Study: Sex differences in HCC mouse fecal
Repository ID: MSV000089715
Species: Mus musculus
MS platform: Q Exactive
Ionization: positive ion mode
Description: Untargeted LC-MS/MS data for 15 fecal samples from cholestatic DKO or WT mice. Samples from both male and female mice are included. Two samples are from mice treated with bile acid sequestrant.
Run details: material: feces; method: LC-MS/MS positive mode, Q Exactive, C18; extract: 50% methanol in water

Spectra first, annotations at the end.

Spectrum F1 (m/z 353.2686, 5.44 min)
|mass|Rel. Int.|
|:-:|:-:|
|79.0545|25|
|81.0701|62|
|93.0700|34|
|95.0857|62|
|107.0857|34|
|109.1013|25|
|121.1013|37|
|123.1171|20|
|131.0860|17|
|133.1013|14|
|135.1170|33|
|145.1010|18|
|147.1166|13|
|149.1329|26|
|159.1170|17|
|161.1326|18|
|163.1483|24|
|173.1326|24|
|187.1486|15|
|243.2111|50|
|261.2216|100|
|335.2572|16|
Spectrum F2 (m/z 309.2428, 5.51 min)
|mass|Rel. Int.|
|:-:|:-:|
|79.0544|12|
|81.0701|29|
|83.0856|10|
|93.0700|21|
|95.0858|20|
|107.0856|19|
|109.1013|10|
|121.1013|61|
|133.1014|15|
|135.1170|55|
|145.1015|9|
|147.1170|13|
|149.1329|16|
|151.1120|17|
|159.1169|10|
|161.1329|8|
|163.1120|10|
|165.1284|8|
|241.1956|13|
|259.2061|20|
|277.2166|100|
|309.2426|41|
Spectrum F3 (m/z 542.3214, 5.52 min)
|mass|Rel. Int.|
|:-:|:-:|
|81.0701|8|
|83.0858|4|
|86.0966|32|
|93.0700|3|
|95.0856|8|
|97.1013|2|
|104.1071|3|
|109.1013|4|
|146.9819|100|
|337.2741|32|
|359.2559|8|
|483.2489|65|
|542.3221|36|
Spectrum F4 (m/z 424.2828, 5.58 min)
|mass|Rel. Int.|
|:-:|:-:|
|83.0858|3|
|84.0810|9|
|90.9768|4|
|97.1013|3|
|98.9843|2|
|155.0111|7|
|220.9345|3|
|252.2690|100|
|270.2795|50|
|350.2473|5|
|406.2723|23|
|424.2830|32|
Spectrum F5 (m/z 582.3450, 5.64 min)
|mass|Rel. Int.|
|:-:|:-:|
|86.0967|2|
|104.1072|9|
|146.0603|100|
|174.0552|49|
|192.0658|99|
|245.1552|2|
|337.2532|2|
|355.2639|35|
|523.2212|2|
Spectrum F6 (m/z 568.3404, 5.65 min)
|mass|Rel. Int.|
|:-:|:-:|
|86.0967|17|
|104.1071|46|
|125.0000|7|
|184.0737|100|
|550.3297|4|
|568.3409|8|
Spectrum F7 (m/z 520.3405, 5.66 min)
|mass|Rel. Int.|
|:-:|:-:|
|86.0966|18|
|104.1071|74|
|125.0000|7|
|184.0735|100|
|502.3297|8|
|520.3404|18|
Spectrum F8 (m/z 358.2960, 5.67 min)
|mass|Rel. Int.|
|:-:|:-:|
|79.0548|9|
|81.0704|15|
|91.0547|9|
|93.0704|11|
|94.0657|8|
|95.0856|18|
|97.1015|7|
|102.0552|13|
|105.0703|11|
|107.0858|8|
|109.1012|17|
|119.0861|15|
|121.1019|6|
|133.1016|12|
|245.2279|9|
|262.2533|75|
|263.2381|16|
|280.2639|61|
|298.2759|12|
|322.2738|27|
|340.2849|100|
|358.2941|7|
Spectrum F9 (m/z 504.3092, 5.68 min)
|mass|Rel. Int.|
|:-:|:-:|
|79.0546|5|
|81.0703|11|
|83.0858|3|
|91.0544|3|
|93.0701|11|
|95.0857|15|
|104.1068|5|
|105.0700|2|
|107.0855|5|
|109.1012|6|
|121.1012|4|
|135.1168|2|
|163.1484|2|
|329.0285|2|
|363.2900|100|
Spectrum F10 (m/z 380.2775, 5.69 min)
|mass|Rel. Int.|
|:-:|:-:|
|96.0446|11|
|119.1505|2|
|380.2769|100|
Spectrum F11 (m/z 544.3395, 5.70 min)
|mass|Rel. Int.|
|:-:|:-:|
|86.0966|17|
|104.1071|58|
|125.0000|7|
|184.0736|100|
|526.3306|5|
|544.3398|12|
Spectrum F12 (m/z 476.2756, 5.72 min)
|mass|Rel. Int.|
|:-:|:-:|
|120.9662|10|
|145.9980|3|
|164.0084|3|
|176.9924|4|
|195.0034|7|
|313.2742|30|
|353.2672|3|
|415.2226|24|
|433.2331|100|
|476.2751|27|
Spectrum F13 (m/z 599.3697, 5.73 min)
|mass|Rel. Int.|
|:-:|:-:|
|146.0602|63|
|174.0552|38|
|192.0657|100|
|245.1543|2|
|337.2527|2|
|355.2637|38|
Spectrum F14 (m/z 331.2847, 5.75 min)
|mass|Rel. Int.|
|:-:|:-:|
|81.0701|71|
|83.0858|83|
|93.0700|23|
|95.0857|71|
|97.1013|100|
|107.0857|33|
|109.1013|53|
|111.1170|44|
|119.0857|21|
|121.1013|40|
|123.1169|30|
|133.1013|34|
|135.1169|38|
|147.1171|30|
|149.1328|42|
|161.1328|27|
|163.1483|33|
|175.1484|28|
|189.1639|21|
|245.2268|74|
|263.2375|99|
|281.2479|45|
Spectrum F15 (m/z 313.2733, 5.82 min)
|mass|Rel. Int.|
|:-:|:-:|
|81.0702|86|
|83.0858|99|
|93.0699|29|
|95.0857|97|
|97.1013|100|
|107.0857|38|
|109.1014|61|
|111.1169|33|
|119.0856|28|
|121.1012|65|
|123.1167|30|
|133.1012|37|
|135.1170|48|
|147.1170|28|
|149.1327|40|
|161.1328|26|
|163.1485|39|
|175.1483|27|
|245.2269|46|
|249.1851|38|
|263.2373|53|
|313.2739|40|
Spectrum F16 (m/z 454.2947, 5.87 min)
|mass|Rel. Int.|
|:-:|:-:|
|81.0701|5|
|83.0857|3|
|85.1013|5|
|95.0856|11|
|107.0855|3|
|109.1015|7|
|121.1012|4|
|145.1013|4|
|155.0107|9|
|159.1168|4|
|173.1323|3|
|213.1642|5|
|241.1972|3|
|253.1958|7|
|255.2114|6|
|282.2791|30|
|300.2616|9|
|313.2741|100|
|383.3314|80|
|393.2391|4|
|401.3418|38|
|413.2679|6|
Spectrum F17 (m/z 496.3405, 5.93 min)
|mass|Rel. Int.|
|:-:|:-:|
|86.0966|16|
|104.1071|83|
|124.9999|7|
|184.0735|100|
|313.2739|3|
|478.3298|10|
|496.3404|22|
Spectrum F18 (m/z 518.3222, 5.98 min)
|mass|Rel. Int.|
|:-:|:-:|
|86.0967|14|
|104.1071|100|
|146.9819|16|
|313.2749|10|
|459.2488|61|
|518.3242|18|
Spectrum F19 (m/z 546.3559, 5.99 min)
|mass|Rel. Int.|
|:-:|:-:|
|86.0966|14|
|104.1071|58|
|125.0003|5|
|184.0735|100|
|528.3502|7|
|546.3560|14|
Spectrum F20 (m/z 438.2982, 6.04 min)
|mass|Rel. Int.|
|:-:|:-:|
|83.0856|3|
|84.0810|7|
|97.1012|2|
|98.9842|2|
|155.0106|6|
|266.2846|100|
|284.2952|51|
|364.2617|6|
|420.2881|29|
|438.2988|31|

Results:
F1 (353.2686): [M+H]+ of MG 18:3, C21H36O4.
Peak formulas, by exact mass: 335.2572 C21H35O3+ (loss of H2O) | 261.2216 C18H29O+ (loss of C3H8O3) | 243.2111 C18H27+ (loss of C3H10O4) | 187.1486 C14H19+ (loss of C7H18O4) | 173.1326 C13H17+ (loss of C8H20O4) | 163.1483 C12H19+ (loss of C9H18O4) | 161.1326 C12H17+ (loss of C9H20O4) | 159.1170 C12H15+ (loss of C9H22O4) | 149.1329 C11H17+ | 147.1166 C11H15+ | 145.1010 C11H13+ | 135.1170 C10H15+ | 133.1013 C10H13+ | 131.0860 C10H11+ | 123.1171 C9H15+ | 121.1013 C9H13+ | 109.1013 C8H13+ | 107.0857 C8H11+ | 95.0857 C7H11+ | 93.0700 C7H9+ | 81.0701 C6H9+ | 79.0545 C6H7+
F2 (309.2428): Composition C19H33O3+; not identified further. Likely class: Fatty Acyls. Estimated probability 1.00.
Peak formulas, by exact mass: 309.2426 precursor | 277.2166 C18H29O2+ (loss of CH4O) | 259.2061 C18H27O+ (loss of CH6O2) | 241.1956 C18H25+ (loss of CH8O3) | 165.1284 C11H17O+ (loss of C8H16O2) | 163.1120 C11H15O+ (loss of C8H18O2) | 161.1329 C12H17+ (loss of C7H16O3) | 159.1169 C12H15+ (loss of C7H18O3) | 151.1120 C10H15O+ (loss of C9H18O2) | 149.1329 C11H17+ (loss of C8H16O3) | 147.1170 C11H15+ (loss of C8H18O3) | 145.1015 C11H13+ (loss of C8H20O3) | 135.1170 C10H15+ (loss of C9H18O3) | 133.1014 C10H13+ (loss of C9H20O3) | 121.1013 C9H13+ (loss of C10H20O3) | 109.1013 C8H13+ | 107.0856 C8H11+ | 95.0858 C7H11+ | 93.0700 C7H9+ | 83.0856 C6H11+ | 81.0701 C6H9+ | 79.0544 C6H7+
F3 (542.3214): Composition C26H50NNaO7P+; not identified further. Likely class: Glycerophospholipids. Estimated probability 0.98.
Peak formulas, by exact mass: 542.3221 precursor | 483.2489 C23H41NaO7P+ (loss of C3H9N) | 359.2559 C21H36NaO3+ (loss of C5H14NO4P) | 337.2741 C21H37O3+ | 146.9819 C2H5NaO4P+ | 95.0856 C7H11+ | 86.0966 C5H12N+ | 81.0701 C6H9+
F4 (424.2828): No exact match. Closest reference: LPE O-16:1 ([M+H]+ 438.2979), shifted by -14.0157 (-CH2). Likely C20H42NO6P, observed as [M+H]+. Likely change: one CH2 fewer (demethylated form or lower homolog).
Peak formulas, by exact mass: 424.2830 precursor | 406.2723 C20H41NO5P+ (loss of H2O) | 350.2473 C17H37NO4P+ (loss of C3H6O2) | 270.2795 C17H36NO+ (loss of C3H7O5P) | 252.2690 C17H34N+ (loss of C3H9O6P) | 155.0111 C3H8O5P+ | 98.9843 H4O4P+ | 97.1013 C7H13+ | 84.0810 C5H10N+ | 83.0858 C6H11+
F5 (582.3450): Likely formula C34H47NO7 ([M+H]+, ion C34H48NO7+). Likely class: Steroids and steroid derivatives. Estimated probability 0.96.
Chance of each structure for C34H47NO7 [M+H]+: 0.17 CC(CCC(=O)O)C1CCC2C3C(O)CC4CC(OC(=O)CC5C(=O)Nc6ccccc65)CCC4(C)C3CC(O)C12C (in silico) | 0.83 not listed
Peak formulas, by exact mass: 355.2639 C24H35O2+ | 192.0658 C10H10NO3+ | 174.0552 C10H8NO2+ | 146.0603 C9H8NO+ | 104.1072 C5H14NO+
F6 (568.3404): LPC 22:6, C30H50NO7P, [M+H]+; lysophosphatidylcholine by its class-specific fragments.
Peak formulas, by exact mass: 568.3409 precursor | 184.0737 C5H15NO4P+ | 125.0000 C2H6O4P+ | 104.1071 C5H14NO+ | 86.0967 C5H12N+
F7 (520.3405): LPC 18:2, C26H50NO7P, [M+H]+; lysophosphatidylcholine by its class-specific fragments.
Peak formulas, by exact mass: 520.3404 precursor | 502.3297 C26H49NO6P+ (loss of H2O) | 184.0735 C5H15NO4P+ | 125.0000 C2H6O4P+ | 104.1071 C5H14NO+ | 86.0966 C5H12N+
F8 (358.2960): Composition C20H40NO4+; not identified further. Estimated probability 1.00.
Peak formulas, by exact mass: 358.2941 precursor | 340.2849 C20H38NO3+ (loss of H2O) | 322.2738 C20H36NO2+ (loss of 2 H2O) | 280.2639 C18H34NO+ (loss of C2H6O3) | 263.2381 C18H31O+ (loss of C2H9NO3) | 262.2533 C18H32N+ (loss of C2H8O4) | 133.1016 C10H13+ | 121.1019 C9H13+ | 119.0861 C9H11+ | 109.1012 C8H13+ | 107.0858 C8H11+ | 105.0703 C8H9+ | 102.0552 C4H8NO2+ | 97.1015 C7H13+ | 95.0856 C7H11+ | 94.0657 C6H8N+ | 93.0704 C7H9+ | 91.0547 C7H7+ | 81.0704 C6H9+ | 79.0548 C6H7+
F9 (504.3092): Fragments are those of a lysophosphatidylethanolamine. Mass fits LPE 20:3, C25H46NO7P, as [M+H]+.
Peak formulas, by exact mass: 363.2900 C23H39O3+ (loss of C2H8NO4P) | 121.1012 C9H13+ | 109.1012 C8H13+ | 107.0855 C8H11+ | 95.0857 C7H11+ | 93.0701 C7H9+ | 81.0703 C6H9+ | 79.0546 C6H7+
F10 (380.2775): Likely formula C20H39NO4 ([M+Na]+, ion C20H39NNaO4+). This ion alone may not settle the call.
Peak formulas, by exact mass: 380.2769 precursor | 96.0446 C5H6NO+
F11 (544.3395): lysophosphatidylcholine; LPC 20:4; C28H50NO7P; [M+H]+. Double-bond position and branching are not determined.
Peak formulas, by exact mass: 544.3398 precursor | 526.3306 C28H49NO6P+ (loss of H2O) | 184.0736 C5H15NO4P+ | 125.0000 C2H6O4P+ | 104.1071 C5H14NO+ | 86.0966 C5H12N+
F12 (476.2756): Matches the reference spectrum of LPE 16:0: C21H44NO7P, ion [M+Na]+. Belongs to lysophosphatidylethanolamine.
Peak formulas, by exact mass: 476.2751 precursor | 433.2331 C19H39NaO7P+ (loss of C2H5N) | 415.2226 C19H37NaO6P+ (loss of C2H7NO) | 353.2672 C19H38NaO4+ (loss of C2H6NO3P) | 313.2742 C19H37O3+ (loss of C2H7NNaO4P) | 195.0034 C3H9NaO6P+ | 176.9924 C3H7NaO5P+ | 164.0084 C2H8NNaO4P+ | 145.9980 C2H6NNaO3P+
F13 (599.3697): Likely formula C34H47NO7 ([M+NH4]+, ion C34H51N2O7+). Likely class: Steroids and steroid derivatives. Estimated probability 0.98.
Chance of each structure for C34H47NO7 [M+NH4]+: 0.15 CC(CCC(=O)O)C1CCC2C3C(O)CC4CC(OC(=O)CC5C(=O)Nc6ccccc65)CCC4(C)C3CC(O)C12C (in silico) | 0.85 not listed
Peak formulas, by exact mass: 355.2637 C24H35O2+ | 192.0657 C10H10NO3+ | 174.0552 C10H8NO2+ | 146.0602 C9H8NO+
F14 (331.2847): Likely formula C19H38O4 ([M+H]+, ion C19H39O4+). Likely class: Fatty Acyls. Estimated probability 0.99.
Chance of each structure for C19H38O4 [M+H]+: 0.17 methyl 10,18-dihydroxyoctadecanoate, COC(=O)CCCCCCCCC(O)CCCCCCCCO | 0.16 methyl 9,18-dihydroxyoctadecanoate, COC(=O)CCCCCCCC(O)CCCCCCCCCO | 0.06 methyl 9,10-dihydroxyoctadecanoate, CCCCCCCCC(O)C(O)CCCCCCCC(=O)OC | 0.61 not listed
Peak formulas, by exact mass: 281.2479 C18H33O2+ (loss of CH6O2) | 263.2375 C18H31O+ (loss of CH8O3) | 245.2268 C18H29+ (loss of CH10O4) | 175.1484 C13H19+ (loss of C6H20O4) | 163.1483 C12H19+ (loss of C7H20O4) | 161.1328 C12H17+ (loss of C7H22O4) | 149.1328 C11H17+ (loss of C8H22O4) | 147.1171 C11H15+ (loss of C8H24O4) | 135.1169 C10H15+ (loss of C9H24O4) | 133.1013 C10H13+ (loss of C9H26O4) | 123.1169 C9H15+ | 121.1013 C9H13+ | 119.0857 C9H11+ | 111.1170 C8H15+ | 109.1013 C8H13+ | 107.0857 C8H11+ | 97.1013 C7H13+ | 95.0857 C7H11+ | 93.0700 C7H9+ | 83.0858 C6H11+ | 81.0701 C6H9+
F15 (313.2733): Composition C19H37O3+; not identified further. Likely class: Fatty Acyls.
Chance of each structure for C19H36O3 [M+H]+: 0.14 CCCCCCCCC1OC1CCCCCCCC(=O)OC | 0.86 not listed
Peak formulas, by exact mass: 313.2739 precursor | 263.2373 C18H31O+ (loss of CH6O2) | 245.2269 C18H29+ (loss of CH8O3) | 163.1485 C12H19+ (loss of C7H18O3) | 161.1328 C12H17+ (loss of C7H20O3) | 149.1327 C11H17+ (loss of C8H20O3) | 147.1170 C11H15+ (loss of C8H22O3) | 135.1170 C10H15+ (loss of C9H22O3) | 133.1012 C10H13+ (loss of C9H24O3) | 123.1167 C9H15+ (loss of C10H22O3) | 121.1012 C9H13+ (loss of C10H24O3) | 119.0856 C9H11+ (loss of C10H26O3) | 111.1169 C8H15+ | 109.1014 C8H13+ | 107.0857 C8H11+ | 97.1013 C7H13+ | 95.0857 C7H11+ | 93.0699 C7H9+ | 83.0858 C6H11+ | 81.0702 C6H9+
F16 (454.2947): LPE 16:0, C21H44NO7P, [M+H]+; lysophosphatidylethanolamine by its class-specific fragments.
Peak formulas, by exact mass: 413.2679 C19H42O7P+ (loss of C2H3N) | 393.2391 C19H38O6P+ (loss of C2H7NO) | 313.2741 C19H37O3+ (loss of C2H8NO4P) | 282.2791 C18H36NO+ (loss of C3H9O6P) | 255.2114 C19H27+ (loss of C2H18NO7P) | 213.1642 C16H21+ | 155.0107 C3H8O5P+ | 109.1015 C8H13+ | 95.0856 C7H11+ | 85.1013 C6H13+ | 81.0701 C6H9+
F17 (496.3405): Level 3: LPC 16:0 | C24H50NO7P | [M+H]+.
Peak formulas, by exact mass: 496.3404 precursor | 478.3298 C24H49NO6P+ (loss of H2O) | 184.0735 C5H15NO4P+ | 124.9999 C2H6O4P+ | 104.1071 C5H14NO+ | 86.0966 C5H12N+
F18 (518.3222): C24H50NO7P, seen as [M+Na]+: LPC 16:0. Belongs to lysophosphatidylcholine.
Peak formulas, by exact mass: 518.3242 precursor | 459.2488 C21H41NaO7P+ (loss of C3H9N) | 313.2749 C19H37O3+ | 146.9819 C2H5NaO4P+ | 104.1071 C5H14NO+ | 86.0967 C5H12N+
F19 (546.3559): Level 3: LPC 20:3 | C28H52NO7P | [M+H]+.
Peak formulas, by exact mass: 546.3560 precursor | 184.0735 C5H15NO4P+ | 125.0003 C2H6O4P+ | 104.1071 C5H14NO+ | 86.0966 C5H12N+
F20 (438.2982): LPE O-16:1, C21H44NO6P, [M+H]+ (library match). Double-bond position and branching are not determined. Class: ether lysophosphatidylethanolamine.
Peak formulas, by exact mass: 438.2988 precursor | 420.2881 C21H43NO5P+ (loss of H2O) | 364.2617 C18H39NO4P+ (loss of C3H6O2) | 284.2952 C18H38NO+ (loss of C3H7O5P) | 266.2846 C18H36N+ (loss of C3H9O6P) | 155.0106 C3H8O5P+ | 98.9842 H4O4P+ | 97.1012 C7H13+ | 84.0810 C5H10N+ | 83.0856 C6H11+
